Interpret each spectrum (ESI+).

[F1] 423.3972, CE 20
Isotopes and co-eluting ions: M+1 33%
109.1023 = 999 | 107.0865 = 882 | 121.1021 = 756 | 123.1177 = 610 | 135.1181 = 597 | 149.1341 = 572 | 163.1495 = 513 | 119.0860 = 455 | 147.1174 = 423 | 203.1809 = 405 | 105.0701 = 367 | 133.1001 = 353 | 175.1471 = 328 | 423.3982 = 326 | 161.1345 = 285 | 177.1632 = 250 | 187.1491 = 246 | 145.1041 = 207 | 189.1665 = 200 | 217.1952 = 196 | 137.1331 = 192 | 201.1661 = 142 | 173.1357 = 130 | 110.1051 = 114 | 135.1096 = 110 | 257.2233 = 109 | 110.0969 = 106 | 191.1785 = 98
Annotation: Ion formula C31H51+; adduct and structure open. May be an in-source fragment. Estimated probability 0.96. RT 9.1 min.
Peak formulas, by exact mass: 105.0701 C8H9+; 107.0865 C8H11+; 109.1023 C8H13+; 119.0860 C9H11+; 123.1177 C9H15+; 133.1001 C10H13+; 137.1331 C10H17+; 147.1174 C11H15+; 175.1471 C13H19+; 177.1632 C13H21+; 187.1491 C14H19+; 191.1785 C14H23+; 203.1809 C15H23+; 217.1952 C16H25+; 423.3982 C31H51+ (precursor)

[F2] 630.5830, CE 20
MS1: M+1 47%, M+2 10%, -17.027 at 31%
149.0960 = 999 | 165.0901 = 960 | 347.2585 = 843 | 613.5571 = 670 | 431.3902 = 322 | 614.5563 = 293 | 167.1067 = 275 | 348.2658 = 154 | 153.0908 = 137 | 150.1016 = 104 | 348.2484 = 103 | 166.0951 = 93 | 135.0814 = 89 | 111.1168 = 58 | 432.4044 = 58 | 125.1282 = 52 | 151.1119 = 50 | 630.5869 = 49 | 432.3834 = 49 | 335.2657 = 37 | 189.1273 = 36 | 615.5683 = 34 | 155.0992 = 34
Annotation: C41H76NO3+; most likely C41H72O3 as [M+NH4]+. No structure assigned. Estimated probability 0.98. RT 7.6 min.
Peak formulas, by exact mass: 111.1168 C8H15+; 135.0814 C9H11O+; 149.0960 C10H13O+; 151.1119 C10H15O+; 153.0908 C9H13O2+; 165.0901 C10H13O2+; 167.1067 C10H15O2+; 347.2585 C22H35O3+; 348.2658 C22H36O3+•; 431.3902 C29H51O2+; 432.3834 C28H50NO2+; 613.5571 C41H73O3+ loss of NH3; 630.5869 C41H76NO3+ (precursor)
Candidates for C41H72O3 [M+NH4]+, with the chance of each: CCCCCCCCCCCC(=O)Oc1c(C)c(C)c2c(c1C)CCC(C)(CCCC(C)CCCC(C)CCCC(C)C)O2 (26%); CCCCCCCCCCCCCCCCC1(C)CCc2c(C)c(OC(=O)CCCCCCCCCCC)c(C)c(C)c2O1 (9%); other (65%)

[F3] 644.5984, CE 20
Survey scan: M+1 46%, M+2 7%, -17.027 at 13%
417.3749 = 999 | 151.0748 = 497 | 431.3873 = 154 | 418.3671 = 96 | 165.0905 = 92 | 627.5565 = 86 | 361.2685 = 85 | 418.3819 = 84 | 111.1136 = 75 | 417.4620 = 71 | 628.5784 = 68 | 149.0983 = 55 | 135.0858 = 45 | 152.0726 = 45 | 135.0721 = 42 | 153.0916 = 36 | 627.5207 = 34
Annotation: C42H78NO3+; most likely C42H74O3 as [M+NH4]+. No structure assigned. Estimated probability 0.94. RT 7.8 min.
Peak formulas, by exact mass: 151.0748 C9H11O2+; 165.0905 C10H13O2+; 417.3749 C28H49O2+; 418.3671 C27H48NO2+; 431.3873 C29H51O2+
Candidates for C42H74O3 [M+NH4]+, with the chance of each: CCCCCCCCCCCCCC(=O)Oc1cc2c(c(C)c1C)OC(C)(CCCC(C)CCCC(C)CCCC(C)C)CC2 (in silico) (10%); CCCCCCCCCCCCCCCCC1(C)CCc2cc(OC(=O)CCCCCCCCCCCCC)c(C)c(C)c2O1 (in silico) (7%); other (83%)

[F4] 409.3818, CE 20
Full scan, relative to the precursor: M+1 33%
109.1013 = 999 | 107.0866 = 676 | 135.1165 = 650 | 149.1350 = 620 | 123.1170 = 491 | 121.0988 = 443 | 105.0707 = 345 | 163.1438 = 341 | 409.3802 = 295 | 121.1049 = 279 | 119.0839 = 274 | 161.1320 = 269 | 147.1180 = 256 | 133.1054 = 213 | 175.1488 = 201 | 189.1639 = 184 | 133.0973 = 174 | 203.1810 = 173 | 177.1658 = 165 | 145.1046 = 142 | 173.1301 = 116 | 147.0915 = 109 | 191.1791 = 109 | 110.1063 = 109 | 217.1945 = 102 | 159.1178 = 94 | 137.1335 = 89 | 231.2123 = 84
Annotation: Ion formula C30H49+; adduct and structure open. Estimated probability 1.00. RT 10.0 min.
Peak formulas, by exact mass: 105.0707 C8H9+; 107.0866 C8H11+; 109.1013 C8H13+; 123.1170 C9H15+; 135.1165 C10H15+; 137.1335 C10H17+; 147.1180 C11H15+; 159.1178 C12H15+; 161.1320 C12H17+; 175.1488 C13H19+; 189.1639 C14H21+; 191.1791 C14H23+; 217.1945 C16H25+; 231.2123 C17H27+; 409.3802 C30H49+ (precursor)

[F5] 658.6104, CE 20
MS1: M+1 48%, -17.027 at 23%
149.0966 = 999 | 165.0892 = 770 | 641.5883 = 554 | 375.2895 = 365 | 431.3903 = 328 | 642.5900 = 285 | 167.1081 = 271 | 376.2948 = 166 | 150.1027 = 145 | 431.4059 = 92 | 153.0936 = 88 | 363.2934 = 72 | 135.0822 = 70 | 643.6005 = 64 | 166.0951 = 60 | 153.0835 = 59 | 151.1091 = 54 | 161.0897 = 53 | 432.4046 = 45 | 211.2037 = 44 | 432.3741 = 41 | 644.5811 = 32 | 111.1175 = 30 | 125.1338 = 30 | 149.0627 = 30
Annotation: C43H80NO3+; most likely C43H76O3 as [M+NH4]+. No structure assigned. Estimated probability 0.96. RT 8.1 min.
Peak formulas, by exact mass: 149.0966 C10H13O+; 375.2895 C24H39O3+; 431.3903 C29H51O2+; 641.5883 C43H77O3+ loss of NH3; 642.5900 C43H78O3+•
Candidates for C43H76O3 [M+NH4]+, with the chance of each: CCCCCCCCCCCCCC(=O)Oc1c(C)c(C)c2c(c1C)CCC(C)(CCCC(C)CCCC(C)CCCC(C)C)O2 (28%); CCCCCCCCCCCCCCCCC1(C)CCc2c(C)c(OC(=O)CCCCCCCCCCCCC)c(C)c(C)c2O1 (20%); other (52%)

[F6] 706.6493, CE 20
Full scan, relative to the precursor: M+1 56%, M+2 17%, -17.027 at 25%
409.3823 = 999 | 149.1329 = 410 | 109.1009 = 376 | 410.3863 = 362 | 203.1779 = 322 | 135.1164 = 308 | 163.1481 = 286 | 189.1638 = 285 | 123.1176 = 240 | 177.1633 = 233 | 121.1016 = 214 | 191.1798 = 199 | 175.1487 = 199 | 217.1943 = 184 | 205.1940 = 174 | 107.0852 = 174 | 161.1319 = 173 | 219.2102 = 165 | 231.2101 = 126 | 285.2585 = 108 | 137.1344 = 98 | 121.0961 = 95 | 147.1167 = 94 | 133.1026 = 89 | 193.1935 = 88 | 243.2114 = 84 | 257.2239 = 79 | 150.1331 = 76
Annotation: Ion formula C48H84NO2+; adduct and structure open. Estimated probability 0.99. RT 8.9 min.
Peak formulas, by exact mass: 107.0852 C8H11+; 109.1009 C8H13+; 123.1176 C9H15+; 135.1164 C10H15+; 147.1167 C11H15+; 149.1329 C11H17+; 161.1319 C12H17+; 163.1481 C12H19+; 175.1487 C13H19+; 177.1633 C13H21+; 189.1638 C14H21+; 191.1798 C14H23+; 205.1940 C15H25+; 217.1943 C16H25+; 219.2102 C16H27+; 231.2101 C17H27+; 243.2114 C18H27+; 285.2585 C21H33+; 409.3823 C30H49+

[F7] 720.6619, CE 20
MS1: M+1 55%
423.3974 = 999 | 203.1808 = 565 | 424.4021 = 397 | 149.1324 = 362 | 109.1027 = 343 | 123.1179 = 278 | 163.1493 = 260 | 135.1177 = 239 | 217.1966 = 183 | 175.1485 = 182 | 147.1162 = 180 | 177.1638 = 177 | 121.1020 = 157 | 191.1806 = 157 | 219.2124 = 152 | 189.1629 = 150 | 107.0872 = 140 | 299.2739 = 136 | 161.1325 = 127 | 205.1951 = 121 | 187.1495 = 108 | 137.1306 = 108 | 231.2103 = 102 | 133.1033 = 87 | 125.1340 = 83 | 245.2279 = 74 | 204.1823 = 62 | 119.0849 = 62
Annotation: Ion formula C49H86NO2+; adduct and structure open. Estimated probability 0.98. RT 9.1 min.
Peak formulas, by exact mass: 119.0849 C9H11+; 123.1179 C9H15+; 135.1177 C10H15+; 147.1162 C11H15+; 149.1324 C11H17+; 161.1325 C12H17+; 163.1493 C12H19+; 175.1485 C13H19+; 177.1638 C13H21+; 187.1495 C14H19+; 189.1629 C14H21+; 191.1806 C14H23+; 203.1808 C15H23+; 205.1951 C15H25+; 217.1966 C16H25+; 231.2103 C17H27+; 245.2279 C18H29+; 299.2739 C22H35+; 423.3974 C31H51+

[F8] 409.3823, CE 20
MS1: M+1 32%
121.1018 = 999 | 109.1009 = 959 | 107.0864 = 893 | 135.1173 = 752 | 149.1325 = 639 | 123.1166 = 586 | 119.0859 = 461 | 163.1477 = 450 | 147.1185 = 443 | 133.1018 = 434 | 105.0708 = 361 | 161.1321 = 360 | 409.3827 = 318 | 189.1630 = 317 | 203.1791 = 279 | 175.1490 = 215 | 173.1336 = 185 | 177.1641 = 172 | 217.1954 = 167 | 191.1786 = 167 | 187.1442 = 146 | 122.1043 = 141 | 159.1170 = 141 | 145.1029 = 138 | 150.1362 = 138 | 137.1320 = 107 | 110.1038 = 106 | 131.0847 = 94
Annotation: Ion formula C30H49+; adduct and structure open. May be an in-source fragment. Estimated probability 0.97. Co-elutes with F6, which gives this ion as a fragment: possibly formed in the source. RT 8.9 min.
Peak formulas, by exact mass: 105.0708 C8H9+; 107.0864 C8H11+; 109.1009 C8H13+; 119.0859 C9H11+; 123.1166 C9H15+; 131.0847 C10H11+; 133.1018 C10H13+; 135.1173 C10H15+; 137.1320 C10H17+; 149.1325 C11H17+; 159.1170 C12H15+; 161.1321 C12H17+; 163.1477 C12H19+; 173.1336 C13H17+; 175.1490 C13H19+; 177.1641 C13H21+; 189.1630 C14H21+; 191.1786 C14H23+; 203.1791 C15H23+; 217.1954 C16H25+; 409.3827 C30H49+ (precursor)

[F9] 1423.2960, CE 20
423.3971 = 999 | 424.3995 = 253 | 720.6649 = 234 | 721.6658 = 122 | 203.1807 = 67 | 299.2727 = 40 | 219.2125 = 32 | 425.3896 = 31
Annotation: C98H168NO4+; most likely C49H82O2 as [2M+NH4]+. No structure assigned. Another ion of the same compound would help confirm this. Estimated probability 0.91. RT 9.1 min.
Peak formulas, by exact mass: 203.1807 C15H23+; 423.3971 C31H51+

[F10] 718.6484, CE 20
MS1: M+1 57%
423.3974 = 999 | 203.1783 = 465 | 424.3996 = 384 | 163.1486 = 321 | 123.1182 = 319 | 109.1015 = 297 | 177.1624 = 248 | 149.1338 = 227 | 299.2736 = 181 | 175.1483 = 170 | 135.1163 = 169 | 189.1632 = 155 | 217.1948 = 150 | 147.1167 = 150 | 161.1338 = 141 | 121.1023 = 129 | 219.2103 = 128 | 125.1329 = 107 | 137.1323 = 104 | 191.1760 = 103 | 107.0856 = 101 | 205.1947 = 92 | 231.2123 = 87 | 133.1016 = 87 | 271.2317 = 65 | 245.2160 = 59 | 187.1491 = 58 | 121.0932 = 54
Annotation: C49H84NO2+; most likely C49H80O2 as [M+NH4]+. No structure assigned. Estimated probability 0.96. RT 8.8 min.
Peak formulas, by exact mass: 107.0856 C8H11+; 109.1015 C8H13+; 125.1329 C9H17+; 133.1016 C10H13+; 135.1163 C10H15+; 137.1323 C10H17+; 147.1167 C11H15+; 163.1486 C12H19+; 175.1483 C13H19+; 187.1491 C14H19+; 189.1632 C14H21+; 203.1783 C15H23+; 205.1947 C15H25+; 217.1948 C16H25+; 219.2103 C16H27+; 231.2123 C17H27+; 299.2736 C22H35+; 423.3974 C31H51+
Candidates for C49H80O2 [M+NH4]+, with the chance of each: C=C(CCC(C)C1CCC2(C)C3CCC4C(C)(C)C(OC(=O)CCCCCCCC=CCC=CCC=CCC)CCC45CC35CCC12C)C(C)C (in silico) (16%); CCC=CCC=CCC=CCCCCCCCC(=O)OC1CCC2(C)C3=C(CCC2C1C)C1(C)CCC(C(C)CCC(CC)=C(C)C)C1(C)CC3 (5%); other (79%)

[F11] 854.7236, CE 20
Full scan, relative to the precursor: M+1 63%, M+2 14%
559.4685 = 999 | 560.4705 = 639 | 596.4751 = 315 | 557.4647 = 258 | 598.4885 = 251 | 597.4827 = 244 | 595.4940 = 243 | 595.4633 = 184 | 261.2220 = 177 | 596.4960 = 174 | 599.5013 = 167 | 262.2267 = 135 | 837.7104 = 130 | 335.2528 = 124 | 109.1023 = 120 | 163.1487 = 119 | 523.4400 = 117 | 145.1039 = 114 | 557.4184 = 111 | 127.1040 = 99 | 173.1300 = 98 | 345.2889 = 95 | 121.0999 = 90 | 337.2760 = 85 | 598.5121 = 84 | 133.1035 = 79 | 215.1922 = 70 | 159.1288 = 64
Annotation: Ion formula C54H96NO6+; adduct and structure open. Class: Glycerolipids. Estimated probability 0.95. RT 7.5 min.
Peak formulas, by exact mass: 109.1023 C8H13+; 163.1487 C12H19+; 261.2220 C18H29O+; 523.4400 C35H57NO2+•; 557.4184 C35H57O5+; 559.4685 C36H63O4+; 560.4705 C35H62NO4+; 595.4633 C38H61NO4+•; 595.4940 C36H67O6+; 599.5013 C39H67O4+

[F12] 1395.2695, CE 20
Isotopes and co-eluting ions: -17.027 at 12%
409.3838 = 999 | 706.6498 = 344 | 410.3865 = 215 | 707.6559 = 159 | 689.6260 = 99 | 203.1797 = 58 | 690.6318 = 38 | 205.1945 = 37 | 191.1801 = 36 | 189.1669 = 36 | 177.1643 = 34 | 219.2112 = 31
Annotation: C96H164NO4+; most likely C48H80O2 as [2M+NH4]+. No structure assigned. Another ion of the same compound would help confirm this. Estimated probability 0.92. RT 8.9 min.
Peak formulas, by exact mass: 203.1797 C15H23+; 409.3838 C30H49+

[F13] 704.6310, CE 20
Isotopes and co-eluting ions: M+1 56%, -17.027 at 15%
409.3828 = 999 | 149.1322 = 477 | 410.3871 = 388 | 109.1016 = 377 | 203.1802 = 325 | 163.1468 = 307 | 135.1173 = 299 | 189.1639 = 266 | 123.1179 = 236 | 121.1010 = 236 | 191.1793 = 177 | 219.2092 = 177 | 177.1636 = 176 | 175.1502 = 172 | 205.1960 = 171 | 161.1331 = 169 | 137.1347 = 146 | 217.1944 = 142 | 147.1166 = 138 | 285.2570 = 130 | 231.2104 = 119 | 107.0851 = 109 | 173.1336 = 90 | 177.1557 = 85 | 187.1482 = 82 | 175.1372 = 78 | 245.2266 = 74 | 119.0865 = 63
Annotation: C48H82NO2+; most likely C48H78O2 as [M+NH4]+. No structure assigned. Estimated probability 0.91. RT 8.6 min.
Peak formulas, by exact mass: 107.0851 C8H11+; 109.1016 C8H13+; 119.0865 C9H11+; 123.1179 C9H15+; 135.1173 C10H15+; 147.1166 C11H15+; 149.1322 C11H17+; 161.1331 C12H17+; 173.1336 C13H17+; 177.1636 C13H21+; 187.1482 C14H19+; 189.1639 C14H21+; 191.1793 C14H23+; 203.1802 C15H23+; 205.1960 C15H25+; 217.1944 C16H25+; 219.2092 C16H27+; 231.2104 C17H27+; 245.2266 C18H29+; 285.2570 C21H33+; 409.3828 C30H49+
Candidates for C48H78O2 [M+NH4]+, with the chance of each: CCC=CCC=CCC=CCCCCCCCC(=O)OC1CCC2(C)C3=C(CCC2C1(C)C)C1(C)CCC(C(C)CCC=C(C)C)C1(C)CC3 (15%); CCC=CCC=CCC=CCCCCCCCC(=O)OC1CCC23CC24CCC2(C)C(C(C)CCC=C(C)C)CCC2(C)C4CCC3C1(C)C (10%); CCC=CCC=CCC=CCCCCCCCC(=O)OC1CCC2(C)C(CCC3(C)C2CC=C2C4C(C)C(C)CCC4(C)CCC23C)C1(C)C (5%); other (70%)

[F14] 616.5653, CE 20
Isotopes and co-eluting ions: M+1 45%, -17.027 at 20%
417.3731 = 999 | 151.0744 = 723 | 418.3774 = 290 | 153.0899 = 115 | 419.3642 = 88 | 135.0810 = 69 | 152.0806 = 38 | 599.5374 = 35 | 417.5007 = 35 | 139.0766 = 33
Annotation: C40H74NO3+; most likely C40H70O3 as [M+NH4]+. No structure assigned. Estimated probability 0.99. RT 7.4 min.
Peak formulas, by exact mass: 135.0810 C9H11O+; 151.0744 C9H11O2+; 153.0899 C9H13O2+; 417.3731 C28H49O2+
Candidates for C40H70O3 [M+NH4]+, with the chance of each: CCCCCCCCCCCC(=O)Oc1cc2c(c(C)c1C)OC(C)(CCCC(C)CCCC(C)CCCC(C)C)CC2 (in silico) (14%); CCCCCCCCCCCC(=O)Oc1cc(C)c2c(c1C)CCC(C)(CCCC(C)CCCC(C)CCCC(C)C)O2 (in silico) (6%); other (80%)

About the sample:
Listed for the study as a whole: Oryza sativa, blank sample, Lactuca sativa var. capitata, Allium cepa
Instrument: Waters Xevo G2 Q-Tof
This injection: organism: Musa x paradisiaca; tissue: pericarp
Dataset: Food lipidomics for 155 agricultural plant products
